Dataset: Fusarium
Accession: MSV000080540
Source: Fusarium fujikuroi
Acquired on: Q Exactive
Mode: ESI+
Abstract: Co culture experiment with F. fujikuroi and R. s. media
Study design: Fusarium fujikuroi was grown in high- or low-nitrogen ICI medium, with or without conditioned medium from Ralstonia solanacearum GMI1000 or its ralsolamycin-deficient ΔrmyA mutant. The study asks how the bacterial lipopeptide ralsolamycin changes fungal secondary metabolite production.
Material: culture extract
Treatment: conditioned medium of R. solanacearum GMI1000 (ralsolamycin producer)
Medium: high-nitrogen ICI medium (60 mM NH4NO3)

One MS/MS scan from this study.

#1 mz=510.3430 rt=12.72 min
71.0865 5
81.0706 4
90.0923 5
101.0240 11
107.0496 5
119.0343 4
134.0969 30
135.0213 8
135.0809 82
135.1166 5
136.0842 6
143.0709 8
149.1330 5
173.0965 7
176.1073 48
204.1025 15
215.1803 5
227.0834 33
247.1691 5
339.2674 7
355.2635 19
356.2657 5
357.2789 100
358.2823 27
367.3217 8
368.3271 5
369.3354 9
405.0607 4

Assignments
1 (510.3430): Composition C28H48NO7+; not identified further. Likely class: Steroids and steroid derivatives. Estimated probability 0.99.
Peak assignments: 367.3217 C23H43O3+ | 357.2789 C24H37O2+ | 247.1691 C16H23O2+ | 215.1803 C16H23+ | 204.1025 C12H14NO2+ | 176.1073 C11H14NO+ | 173.0965 C12H13O+ | 149.1330 C11H17+ | 135.1166 C10H15+ | 135.0809 C9H11O+ | 119.0343 C4H7O4+ | 107.0496 C7H7O+ | 101.0240 C4H5O3+ | 81.0706 C6H9+ | 71.0865 C5H11+
